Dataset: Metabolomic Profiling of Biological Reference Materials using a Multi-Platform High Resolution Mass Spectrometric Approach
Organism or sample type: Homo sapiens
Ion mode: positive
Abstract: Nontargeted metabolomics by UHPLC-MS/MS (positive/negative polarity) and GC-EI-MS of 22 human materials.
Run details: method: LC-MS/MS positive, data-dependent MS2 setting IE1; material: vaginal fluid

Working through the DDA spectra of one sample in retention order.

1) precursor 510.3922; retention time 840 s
LARGE, above 30% of base peak	104.1069 [C5H14NO+], 510.3919 [C26H57NO6P+ precursor]
MEDIUM, 10-30%	184.0733 [C5H15NO4P+]
SMALL, below 10%	86.0964 [C5H12N+], 90.0550, 124.9998 [C2H6O4P+]
Assignment: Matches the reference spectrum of LPC O-18:0: C26H56NO6P, ion [M+H]+. Compound class: ether lysophosphatidylcholine.

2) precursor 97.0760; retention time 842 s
LARGE, above 30% of base peak	97.0760 [C5H9N2+ precursor]
MEDIUM, 10-30%	56.0498 [C3H6N+ (C2H3N lost)], 70.0652 [C4H8N+ (HCN lost)]
SMALL, below 10%	54.0342 [C3H4N+ (C2H5N lost)], 55.0546 [C4H7+ (CH2N2 lost)], 57.0576, 68.0495 [C4H6N+ (CH3N lost)], 69.0449 [C3H5N2+ (C2H4 lost)], 80.0494 [C5H6N+ (NH3 lost)], 82.0524
Assignment: Ion formula C5H9N2+; adduct and structure open.

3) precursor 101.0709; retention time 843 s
LARGE, above 30% of base peak	59.0606 [C2H7N2+ (C2H2O lost)], 60.0446 [C2H6NO+ (C2H3N lost)]
MEDIUM, 10-30%	56.0498 [C3H6N+ (CH3NO lost)], 101.0708 [C4H9N2O+ precursor]
SMALL, below 10%	55.0545, 57.0450, 58.0654 [C3H8N+ (HNCO lost)], 59.9305, 83.0855, 84.0807
Assignment: Best ion formula, uncertain: C4H9N2O+.

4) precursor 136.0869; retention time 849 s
LARGE, above 30% of base peak	136.0868 [C7H10N3+ precursor]
MEDIUM, 10-30%	95.0604 [C5H7N2+ (C2H3N lost)], 96.0681, 109.0760 [C6H9N2+ (HCN lost)]
SMALL, below 10%	54.0342 [C3H4N+ (C4H6N2 lost)], 68.0495 [C4H6N+ (C3H4N2 lost)], 83.0605 [C4H7N2+ (C3H3N lost)], 91.0539, 109.0106, 119.0603 [C7H7N2+ (NH3 lost)]
Assignment: Ion formula C7H10N3+; adduct and structure open.

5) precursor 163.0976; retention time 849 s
LARGE, above 30% of base peak	122.0711 [C6H8N3+ (C2H3N lost)], 163.0981 [C8H11N4+ precursor]
MEDIUM, 10-30%	54.0342 [C3H4N+ (C5H7N3 lost)], 81.0447 [C4H5N2+ (C4H6N2 lost)], 112.9668, 136.0868 [C7H10N3+ (HCN lost)]
SMALL, below 10%	71.9400, 107.0856, 130.9775, 140.0818
Assignment: Ion formula C8H11N4+; adduct and structure open.

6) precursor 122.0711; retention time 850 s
LARGE, above 30% of base peak	122.0713 [C6H8N3+ precursor]
MEDIUM, 10-30%	81.0447 [C4H5N2+ (C2H3N lost)], 95.0604 [C5H7N2+ (HCN lost)]
SMALL, below 10%	54.0341 [C3H4N+ (C3H4N2 lost)], 68.0496 [C4H6N+ (C2H2N2 lost)], 82.0524, 92.0767, 92.0822, 105.0336, 105.0447 [C6H5N2+ (NH3 lost)]
Assignment: Ion formula C6H8N3+; adduct and structure open. May be an in-source fragment of 5.

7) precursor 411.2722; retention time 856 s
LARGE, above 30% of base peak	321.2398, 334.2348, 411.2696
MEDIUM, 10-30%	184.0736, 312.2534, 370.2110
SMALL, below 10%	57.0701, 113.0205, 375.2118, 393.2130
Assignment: No annotation.

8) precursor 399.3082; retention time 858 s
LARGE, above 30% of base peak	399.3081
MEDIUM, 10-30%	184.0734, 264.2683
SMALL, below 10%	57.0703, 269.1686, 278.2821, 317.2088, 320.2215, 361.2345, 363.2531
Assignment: Unassigned.

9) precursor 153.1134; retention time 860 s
LARGE, above 30% of base peak	112.0870 [C5H10N3+ (C2H3N lost)], 153.1133 [C7H13N4+ precursor]
MEDIUM, 10-30%	95.0605 [C5H7N2+ (C2H6N2 lost)], 110.0712 [C5H8N3+ (C2H5N lost)], 111.0917 [C6H11N2+ (CH2N2 lost)], 136.0866 [C7H10N3+ (NH3 lost)]
SMALL, below 10%	69.0698 [C5H9+ (C2H4N4 lost)], 70.0650 [C4H8N+ (C3H5N3 lost)], 85.0759 [C4H9N2+ (C3H4N2 lost)], 92.0793
Assignment: Ion formula C7H13N4+; adduct and structure open.

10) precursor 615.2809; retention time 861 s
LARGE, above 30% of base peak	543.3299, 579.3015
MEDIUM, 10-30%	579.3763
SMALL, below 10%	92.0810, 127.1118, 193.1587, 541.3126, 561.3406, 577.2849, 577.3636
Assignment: Unassigned.

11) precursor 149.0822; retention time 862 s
LARGE, above 30% of base peak	149.0822 [C7H9N4+ precursor]
MEDIUM, 10-30%	122.0715 [C6H8N3+ (HCN lost)], 140.0820
SMALL, below 10%	67.0291 [C3H3N2+ (C4H6N2 lost)], 81.0445 [C4H5N2+ (C3H4N2 lost)], 92.0798, 107.0604 [C6H7N2+ (CH2N2 lost)], 108.0556 [C5H6N3+ (C2H3N lost)], 108.0681 [C6H8N2+•], 121.0285
Assignment: Ion formula C7H9N4+; adduct and structure open.

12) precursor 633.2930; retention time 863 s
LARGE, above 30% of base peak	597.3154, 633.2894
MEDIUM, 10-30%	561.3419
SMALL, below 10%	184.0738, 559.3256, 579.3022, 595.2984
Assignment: No confident match or formula.

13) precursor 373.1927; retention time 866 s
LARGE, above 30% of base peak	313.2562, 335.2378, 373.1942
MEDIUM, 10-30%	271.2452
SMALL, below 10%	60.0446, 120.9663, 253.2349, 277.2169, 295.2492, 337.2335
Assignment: Unknown.

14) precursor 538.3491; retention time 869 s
LARGE, above 30% of base peak	104.1070 [C5H14NO+], 184.0733 [C5H15NO4P+], 538.3489 [C26H53NO8P+ precursor]
MEDIUM, 10-30%	264.2684 [C18H34N+]
SMALL, below 10%	86.0965 [C5H12N+], 220.9186, 411.7538, 520.3391 [C26H51NO7P+ (H2O lost)], 533.8340
Assignment: Lipid LPC 18:1;O (C26H52NO8P, [M+H]+); chains and positions are not fixed.

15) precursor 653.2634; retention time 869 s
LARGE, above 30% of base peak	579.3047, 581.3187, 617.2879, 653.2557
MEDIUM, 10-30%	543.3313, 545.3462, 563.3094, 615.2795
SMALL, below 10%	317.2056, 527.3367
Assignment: No confident match or formula.

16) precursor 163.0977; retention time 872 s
LARGE, above 30% of base peak	122.0711 [C6H8N3+ (C2H3N lost)], 163.0977 [C8H11N4+ precursor]
MEDIUM, 10-30%	54.0342 [C3H4N+ (C5H7N3 lost)], 81.0447 [C4H5N2+ (C4H6N2 lost)], 105.0333, 136.0871 [C7H10N3+ (HCN lost)]
SMALL, below 10%	95.0603 [C5H7N2+ (C3H4N2 lost)], 112.9667, 123.0786 [C6H9N3+•], 140.0815
Assignment: Ion formula C8H11N4+; adduct and structure open.

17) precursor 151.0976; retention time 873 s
LARGE, above 30% of base peak	111.0790, 151.0976 [C7H11N4+ precursor]
MEDIUM, 10-30%	110.0713 [C5H8N3+ (C2H3N lost)], 124.0869 [C6H10N3+ (HCN lost)]
SMALL, below 10%	68.0495 [C4H6N+ (C3H5N3 lost)], 81.0698, 83.0603 [C4H7N2+ (C3H4N2 lost)], 95.0853, 109.0761 [C6H9N2+ (CH2N2 lost)], 134.0706 [C7H8N3+ (NH3 lost)]
Assignment: Ion formula C7H11N4+; adduct and structure open.

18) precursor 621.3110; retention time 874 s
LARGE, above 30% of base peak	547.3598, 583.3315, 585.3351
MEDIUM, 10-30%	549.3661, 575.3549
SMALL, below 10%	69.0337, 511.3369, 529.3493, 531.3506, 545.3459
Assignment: No annotation.

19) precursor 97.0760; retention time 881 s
LARGE, above 30% of base peak	97.0760 [C5H9N2+ precursor]
MEDIUM, 10-30%	56.0498 [C3H6N+ (C2H3N lost)], 70.0652 [C4H8N+ (HCN lost)]
SMALL, below 10%	54.0341 [C3H4N+ (C2H5N lost)], 55.0545 [C4H7+ (CH2N2 lost)], 57.0576, 68.0495 [C4H6N+ (CH3N lost)], 69.0448 [C3H5N2+ (C2H4 lost)], 80.0495 [C5H6N+ (NH3 lost)], 82.0526
Assignment: Ion formula C5H9N2+; adduct and structure open.

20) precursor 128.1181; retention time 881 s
LARGE, above 30% of base peak	111.0916 [C6H11N2+ (NH3 lost)]
MEDIUM, 10-30%	70.0652 [C4H8N+ (C2H6N2 lost)], 128.1183 [C6H14N3+ precursor]
SMALL, below 10%	55.9745, 57.0704, 69.0694 [C5H9+ (CH5N3 lost)], 82.0650 [C5H8N+ (CH6N2 lost)], 100.0758, 104.9517, 125.0606
Assignment: Ion formula C6H14N3+; adduct and structure open.

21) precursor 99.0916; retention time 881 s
LARGE, above 30% of base peak	56.0498 [C3H6N+ (C2H5N lost)], 58.0654 [C3H8N+ (C2H3N lost)], 82.0651 [C5H8N+ (NH3 lost)], 99.0917 [C5H11N2+ precursor]
MEDIUM, 10-30%	57.0450 [C2H5N2+ (C3H6 lost)], 58.0290
SMALL, below 10%	57.9352, 71.0604 [C3H7N2+ (C2H4 lost)], 72.0443, 81.0698
Assignment: Ion formula C5H11N2+; adduct and structure open.

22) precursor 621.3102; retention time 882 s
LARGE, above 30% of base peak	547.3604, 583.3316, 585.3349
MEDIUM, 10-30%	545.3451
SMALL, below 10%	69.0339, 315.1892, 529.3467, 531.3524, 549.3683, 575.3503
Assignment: No annotation.

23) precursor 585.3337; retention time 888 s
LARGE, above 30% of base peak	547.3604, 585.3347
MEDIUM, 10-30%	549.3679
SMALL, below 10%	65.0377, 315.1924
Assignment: Unassigned.

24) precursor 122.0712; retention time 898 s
LARGE, above 30% of base peak	122.0713 [C6H8N3+ precursor]
MEDIUM, 10-30%	81.0447 [C4H5N2+ (C2H3N lost)], 95.0606 [C5H7N2+ (HCN lost)]
SMALL, below 10%	54.0341 [C3H4N+ (C3H4N2 lost)], 68.0495 [C4H6N+ (C2H2N2 lost)], 82.0525, 94.0651, 95.0657, 105.0446 [C6H5N2+ (NH3 lost)], 107.0478 [C5H5N3+•]
Assignment: Ion formula C6H8N3+; adduct and structure open.

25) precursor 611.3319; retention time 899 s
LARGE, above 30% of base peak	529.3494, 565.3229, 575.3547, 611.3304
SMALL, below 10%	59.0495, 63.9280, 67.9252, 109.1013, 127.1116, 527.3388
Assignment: No annotation.

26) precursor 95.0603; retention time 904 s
LARGE, above 30% of base peak	95.0603 [C5H7N2+ precursor]
MEDIUM, 10-30%	53.9978, 54.0342 [C3H4N+ (C2H3N lost)], 67.0542, 68.0496 [C4H6N+ (HCN lost)]
SMALL, below 10%	55.0420, 55.0545 [C4H7+ (CN2 lost)], 67.9832, 77.0554, 78.0338 [C5H4N+ (NH3 lost)]
Assignment: Ion formula C5H7N2+; adduct and structure open.

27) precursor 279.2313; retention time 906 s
LARGE, above 30% of base peak	67.0543 [C5H7+], 81.0699 [C6H9+ (C12H22O2 lost)], 95.0854 [C7H11+ (C11H20O2 lost)], 109.1012 [C8H13+ (C10H18O2 lost)], 123.1166 [C9H15+ (C9H16O2 lost)], 279.2314 [C18H31O2+ precursor]
MEDIUM, 10-30%	99.0804 [C6H11O+ (C12H20O lost)], 135.1168 [C10H15+ (C8H16O2 lost)], 137.1324 [C10H17+ (C8H14O2 lost)], 261.2213 [C18H29O+ (H2O lost)]
Assignment: Ion formula C18H31O2+; adduct and structure open. Likely class: Fatty Acyls.

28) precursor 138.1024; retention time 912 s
LARGE, above 30% of base peak	138.1022 [C7H12N3+ precursor]
MEDIUM, 10-30%	56.0497 [C3H6N+ (C4H6N2 lost)], 97.0760 [C5H9N2+ (C2H3N lost)], 121.0761 [C7H9N2+ (NH3 lost)]
SMALL, below 10%	68.0495 [C4H6N+ (C3H6N2 lost)], 70.0651 [C4H8N+ (C3H4N2 lost)], 80.0494 [C5H6N+ (C2H6N2 lost)], 81.0449 [C4H5N2+ (C3H7N lost)], 95.0603 [C5H7N2+ (C2H5N lost)], 97.0396
Assignment: Ion formula C7H12N3+; adduct and structure open.

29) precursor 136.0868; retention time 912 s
LARGE, above 30% of base peak	95.0602 [C5H7N2+ (C2H3N lost)], 109.0761 [C6H9N2+ (HCN lost)], 136.0868 [C7H10N3+ precursor]
MEDIUM, 10-30%	68.0496 [C4H6N+ (C3H4N2 lost)], 96.0681
SMALL, below 10%	54.0341 [C3H4N+ (C4H6N2 lost)], 57.0376, 91.0543, 119.0605 [C7H7N2+ (NH3 lost)], 122.0665
Assignment: Ion formula C7H10N3+; adduct and structure open.

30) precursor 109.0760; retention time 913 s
LARGE, above 30% of base peak	109.0760 [C6H9N2+ precursor]
MEDIUM, 10-30%	67.0544 [C5H7+ (CH2N2 lost)], 68.0496 [C4H6N+ (C2H3N lost)], 82.0650 [C5H8N+ (HCN lost)]
SMALL, below 10%	56.0498 [C3H6N+ (C3H3N lost)], 65.0389 [C5H5+ (CH4N2 lost)], 69.0574, 80.0492 [C5H6N+ (CH3N lost)], 81.0699, 86.0063
Assignment: Ion formula C6H9N2+; adduct and structure open.

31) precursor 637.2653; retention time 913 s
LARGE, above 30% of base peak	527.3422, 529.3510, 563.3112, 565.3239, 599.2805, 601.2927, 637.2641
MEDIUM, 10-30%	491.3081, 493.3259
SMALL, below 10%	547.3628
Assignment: No confident match or formula.

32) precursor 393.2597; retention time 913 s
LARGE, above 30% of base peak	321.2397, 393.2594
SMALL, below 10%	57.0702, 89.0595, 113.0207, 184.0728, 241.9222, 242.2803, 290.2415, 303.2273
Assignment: Not annotated.

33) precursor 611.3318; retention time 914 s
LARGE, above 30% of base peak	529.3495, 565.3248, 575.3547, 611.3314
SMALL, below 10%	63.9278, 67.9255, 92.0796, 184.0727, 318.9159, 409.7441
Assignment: No confident match or formula.

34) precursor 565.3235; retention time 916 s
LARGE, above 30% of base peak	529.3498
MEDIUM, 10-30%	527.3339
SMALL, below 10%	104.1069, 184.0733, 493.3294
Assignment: Unassigned.

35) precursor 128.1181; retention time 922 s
LARGE, above 30% of base peak	111.0917 [C6H11N2+ (NH3 lost)]
MEDIUM, 10-30%	70.0651 [C4H8N+ (C2H6N2 lost)], 128.1182 [C6H14N3+ precursor]
SMALL, below 10%	58.0654 [C3H8N+ (C3H6N2 lost)], 77.0419, 82.0651 [C5H8N+ (CH6N2 lost)], 84.0806, 100.0757, 104.9518, 118.9672
Assignment: Ion formula C6H14N3+; adduct and structure open.

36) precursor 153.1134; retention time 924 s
LARGE, above 30% of base peak	112.0868 [C5H10N3+ (C2H3N lost)], 153.1131 [C7H13N4+ precursor]
MEDIUM, 10-30%	70.0653 [C4H8N+ (C3H5N3 lost)], 89.0021, 95.0604 [C5H7N2+ (C2H6N2 lost)], 98.0073, 111.0790, 111.0917 [C6H11N2+ (CH2N2 lost)], 136.0870 [C7H10N3+ (NH3 lost)]
SMALL, below 10%	110.0710 [C5H8N3+ (C2H5N lost)]
Assignment: Ion formula C7H13N4+; adduct and structure open.

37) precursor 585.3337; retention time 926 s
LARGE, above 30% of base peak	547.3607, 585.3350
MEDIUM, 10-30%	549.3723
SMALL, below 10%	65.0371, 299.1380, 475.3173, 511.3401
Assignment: Unassigned.

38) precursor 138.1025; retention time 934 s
LARGE, above 30% of base peak	138.1025 [C7H12N3+ precursor]
MEDIUM, 10-30%	56.0497 [C3H6N+ (C4H6N2 lost)], 97.0760 [C5H9N2+ (C2H3N lost)], 121.0759 [C7H9N2+ (NH3 lost)]
SMALL, below 10%	70.0651 [C4H8N+ (C3H4N2 lost)], 80.0494 [C5H6N+ (C2H6N2 lost)], 83.0603 [C4H7N2+ (C3H5N lost)], 95.0603 [C5H7N2+ (C2H5N lost)], 111.0918 [C6H11N2+ (HCN lost)], 128.9516
Assignment: Ion formula C7H12N3+; adduct and structure open.
